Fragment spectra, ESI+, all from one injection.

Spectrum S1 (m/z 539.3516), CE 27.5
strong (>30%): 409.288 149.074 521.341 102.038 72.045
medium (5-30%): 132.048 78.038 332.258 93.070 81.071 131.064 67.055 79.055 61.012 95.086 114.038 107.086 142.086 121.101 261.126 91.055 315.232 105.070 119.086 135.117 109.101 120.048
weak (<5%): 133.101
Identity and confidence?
Likely formula C29H50N2O5S ([M+H]+, ion C29H51N2O5S+). Likely class: Fatty Acyls. Estimated probability 0.99.

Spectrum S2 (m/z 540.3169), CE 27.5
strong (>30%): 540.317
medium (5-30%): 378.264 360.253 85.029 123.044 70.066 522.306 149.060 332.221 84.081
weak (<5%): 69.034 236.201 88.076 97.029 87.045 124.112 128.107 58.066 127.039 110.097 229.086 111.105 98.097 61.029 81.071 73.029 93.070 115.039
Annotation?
Ion formula C28H46NO9+; adduct and structure open. Estimated probability 0.95.

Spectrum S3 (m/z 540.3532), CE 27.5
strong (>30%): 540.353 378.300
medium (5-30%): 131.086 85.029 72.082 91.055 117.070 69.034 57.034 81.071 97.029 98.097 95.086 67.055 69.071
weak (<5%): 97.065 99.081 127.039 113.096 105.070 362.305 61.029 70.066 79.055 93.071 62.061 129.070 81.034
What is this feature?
Fragments: 378.300 C23H40NO3+, 131.086 C10H11+, 85.029 C4H5O2+, 72.082 C4H10N+. Ion formula probably C29H50NO8+. Estimated probability 0.59.

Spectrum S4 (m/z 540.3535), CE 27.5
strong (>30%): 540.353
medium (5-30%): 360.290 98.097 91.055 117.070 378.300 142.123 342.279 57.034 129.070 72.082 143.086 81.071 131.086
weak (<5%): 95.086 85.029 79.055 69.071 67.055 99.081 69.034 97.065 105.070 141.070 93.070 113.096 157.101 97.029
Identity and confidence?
Likely formula C29H49NO8 ([M+H]+, ion C29H50NO8+). Estimated probability 0.94.

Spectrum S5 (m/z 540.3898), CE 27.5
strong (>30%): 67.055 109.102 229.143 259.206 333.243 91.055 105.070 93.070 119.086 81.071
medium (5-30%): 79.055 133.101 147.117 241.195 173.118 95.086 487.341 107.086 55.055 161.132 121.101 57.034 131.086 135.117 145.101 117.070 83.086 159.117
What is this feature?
Fragments: 259.206 C18H27O+, 229.143 C12H21O4+, 109.102 C8H13+, 67.055 C5H7+. Likely formula C30H50O7 ([M+NH4]+, ion C30H54NO7+). Estimated probability 0.98.

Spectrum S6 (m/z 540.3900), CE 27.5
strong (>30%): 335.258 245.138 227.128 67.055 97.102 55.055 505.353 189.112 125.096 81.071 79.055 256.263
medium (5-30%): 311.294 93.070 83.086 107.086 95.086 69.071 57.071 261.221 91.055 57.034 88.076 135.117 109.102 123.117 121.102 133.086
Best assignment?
Ion formula C30H54NO7+; adduct and structure open. Estimated probability 0.99.

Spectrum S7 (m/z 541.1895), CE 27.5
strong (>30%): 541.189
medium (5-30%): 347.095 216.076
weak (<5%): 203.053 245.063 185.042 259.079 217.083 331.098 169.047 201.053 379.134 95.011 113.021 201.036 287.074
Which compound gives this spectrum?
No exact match. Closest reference: 3-[4-(beta-D-Glucopyranosyloxy)-3,5-dimethoxyphenyl]-2-propen-1-yl beta-D-glucopyranoside, COc1cc(C=CCOC2OC(CO)C(O)C(O)C2O)cc(OC)c1OC1OC(CO)C(O)C(O)C1O ([M+Na]+ 557.1841), shifted by -15.9949 (-O). Ion C23H34NaO13+, neutral C23H34O13. Probably one oxygen fewer (a deoxy form); the site is not known. The scaffold is a hypothesis. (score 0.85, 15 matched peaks).

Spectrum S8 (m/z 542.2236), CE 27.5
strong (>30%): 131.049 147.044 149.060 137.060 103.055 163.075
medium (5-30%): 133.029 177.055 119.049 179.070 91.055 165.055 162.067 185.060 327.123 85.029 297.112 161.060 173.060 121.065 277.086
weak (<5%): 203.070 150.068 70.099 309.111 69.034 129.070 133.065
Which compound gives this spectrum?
Likely formula C25H32O12 ([M+NH4]+, ion C25H36NO12+). Estimated probability 0.99.
Ranked candidates for C25H32O12 [M+NH4]+: COc1cc(C(OC2OC(CO)C(O)C(O)C2O)C(CO)Oc2ccc(C=CCO)cc2O)ccc1O (12%) | other (88%)

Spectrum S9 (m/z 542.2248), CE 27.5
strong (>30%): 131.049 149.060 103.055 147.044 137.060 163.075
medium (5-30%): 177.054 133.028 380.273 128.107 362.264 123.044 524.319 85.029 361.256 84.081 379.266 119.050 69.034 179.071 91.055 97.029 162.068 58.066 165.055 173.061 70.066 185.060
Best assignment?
Peaks explained: 149.060 C9H9O2+, 147.044 C9H7O2+, 131.049 C9H7O+, 103.055 C8H7+. Likely formula C25H32O12 ([M+NH4]+, ion C25H36NO12+). Estimated probability 0.95.
Ranked candidates for C25H32O12 [M+NH4]+: COc1cc(C(OC2OC(CO)C(O)C(O)C2O)C(CO)Oc2ccc(C=CCO)cc2O)ccc1O (12%) | other (88%)

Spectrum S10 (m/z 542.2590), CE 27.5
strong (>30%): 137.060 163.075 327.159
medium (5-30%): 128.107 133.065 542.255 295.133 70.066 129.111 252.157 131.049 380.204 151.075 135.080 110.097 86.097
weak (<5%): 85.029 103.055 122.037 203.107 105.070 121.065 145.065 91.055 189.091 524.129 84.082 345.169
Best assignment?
Ion formula C26H40NO11+; adduct and structure open. Likely class: Lignan glycosides. Estimated probability 1.00.

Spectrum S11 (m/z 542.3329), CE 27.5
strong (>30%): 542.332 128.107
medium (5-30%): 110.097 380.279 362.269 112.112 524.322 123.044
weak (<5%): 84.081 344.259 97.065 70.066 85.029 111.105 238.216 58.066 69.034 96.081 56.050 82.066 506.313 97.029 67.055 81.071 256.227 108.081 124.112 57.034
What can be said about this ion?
Ion formula probably C28H48NO9+. Estimated probability 0.78.

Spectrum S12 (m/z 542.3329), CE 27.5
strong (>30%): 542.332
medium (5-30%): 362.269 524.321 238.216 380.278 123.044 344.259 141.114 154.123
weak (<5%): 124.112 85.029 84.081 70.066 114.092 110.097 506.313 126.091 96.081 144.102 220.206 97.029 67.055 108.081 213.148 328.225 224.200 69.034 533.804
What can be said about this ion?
Fragments: 524.321 C28H46NO8+, 362.269 C22H36NO3+, 238.216 C15H28NO+. Ion formula C28H48NO9+; adduct and structure open. Estimated probability 0.91.

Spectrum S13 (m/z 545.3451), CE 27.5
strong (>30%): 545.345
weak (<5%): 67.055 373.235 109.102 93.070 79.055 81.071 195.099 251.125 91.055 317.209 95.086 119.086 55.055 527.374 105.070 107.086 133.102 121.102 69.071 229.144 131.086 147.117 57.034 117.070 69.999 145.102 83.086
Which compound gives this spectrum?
Assigned ions: 373.235 C21H34NaO4+, 109.102 C8H13+, 67.055 C5H7+. Likely formula C30H50O7 ([M+Na]+, ion C30H50NaO7+). Estimated probability 0.93.

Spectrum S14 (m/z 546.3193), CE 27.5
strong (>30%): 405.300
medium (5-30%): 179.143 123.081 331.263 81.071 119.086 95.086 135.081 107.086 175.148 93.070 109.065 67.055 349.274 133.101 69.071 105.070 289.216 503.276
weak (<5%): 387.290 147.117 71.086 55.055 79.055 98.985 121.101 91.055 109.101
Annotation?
Main product ions: 405.300 C25H41O4+, 179.143 C12H19O+. Ion formula C27H49NO8P+; adduct and structure open. Likely class: Glycerophospholipids. Estimated probability 0.96.

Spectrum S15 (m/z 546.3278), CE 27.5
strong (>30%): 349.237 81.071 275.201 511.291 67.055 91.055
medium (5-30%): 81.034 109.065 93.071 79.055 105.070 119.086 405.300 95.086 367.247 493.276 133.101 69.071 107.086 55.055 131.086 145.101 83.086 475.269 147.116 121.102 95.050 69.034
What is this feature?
Main product ions: 349.237 C21H33O4+, 275.201 C18H27O2+, 81.071 C6H9+. Likely formula C27H44O10 ([M+NH4]+, ion C27H48NO10+). Likely class: Fatty Acyls. Estimated probability 0.98.

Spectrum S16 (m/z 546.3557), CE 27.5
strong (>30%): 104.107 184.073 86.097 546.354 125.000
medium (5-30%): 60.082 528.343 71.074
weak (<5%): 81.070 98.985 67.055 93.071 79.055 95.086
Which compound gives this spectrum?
Lipid: LPC 20:3 (C28H52NO7P, [M+H]+).

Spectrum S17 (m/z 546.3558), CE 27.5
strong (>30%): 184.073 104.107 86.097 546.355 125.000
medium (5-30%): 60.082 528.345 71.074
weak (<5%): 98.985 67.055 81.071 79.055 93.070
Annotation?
Fragments: 184.073 C5H15NO4P+, 104.107 C5H14NO+, 86.097 C5H12N+. Lipid: LPC 20:3 (C28H52NO7P, [M+H]+).

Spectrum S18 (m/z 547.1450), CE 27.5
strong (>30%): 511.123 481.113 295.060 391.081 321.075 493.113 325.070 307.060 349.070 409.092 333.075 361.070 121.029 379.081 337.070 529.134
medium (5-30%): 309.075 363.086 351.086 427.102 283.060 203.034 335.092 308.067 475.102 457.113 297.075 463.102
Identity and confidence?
Ion formula C26H27O13+; adduct and structure open. Likely class: Flavonoids. Estimated probability 1.00.
Ranked candidates for C26H28O14 [M+H-H2O]+: Schaftoside, O=c1cc(-c2ccc(O)cc2)oc2c(C3OCC(O)C(O)C3O)c(O)c(C3OC(CO)C(O)C(O)C3O)c(O)c12 (15%) | Isoschaftoside, O=c1cc(-c2ccc(O)cc2)oc2c(C3OC(CO)C(O)C(O)C3O)c(O)c(C3OCC(O)C(O)C3O)c(O)c12 (6%) | Apigenin 6-C-glucoside 8-C-arabinoside, O=c1cc(-c2ccc(O)cc2)oc2c(C3OC(CO)C(O)C3O)c(O)c(C3OC(CO)C(O)C(O)C3O)c(O)c12 (4%) | other (75%)

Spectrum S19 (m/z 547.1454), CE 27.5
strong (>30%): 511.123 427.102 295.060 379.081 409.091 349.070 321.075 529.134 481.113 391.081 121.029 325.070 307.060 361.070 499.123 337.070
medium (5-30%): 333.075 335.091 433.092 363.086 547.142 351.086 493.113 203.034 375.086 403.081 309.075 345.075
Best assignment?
Peaks explained: 511.123 C26H23O11+, 427.102 C22H19O9+, 409.091 C22H17O8+, 379.081 C21H15O7+, 349.070 C20H13O6+, 295.060 C17H11O5+. Ion formula C26H27O13+; adduct and structure open. Likely class: Flavonoids. Estimated probability 1.00.

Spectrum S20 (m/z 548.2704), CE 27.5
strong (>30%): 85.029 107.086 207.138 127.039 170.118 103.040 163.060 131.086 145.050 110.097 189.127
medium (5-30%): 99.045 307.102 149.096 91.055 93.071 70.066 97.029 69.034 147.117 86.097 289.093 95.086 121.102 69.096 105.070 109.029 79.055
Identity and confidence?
Assigned ions: 107.086 C8H11+, 85.029 C4H5O2+. Ion formula C25H42NO12+; adduct and structure open. Estimated probability 1.00.

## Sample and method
Source given for the study: Pinellia ternata
Instrument: Q Exactive
Study: Reference metabolome of Pinellia ternata, several tissues, redundant spectra removed
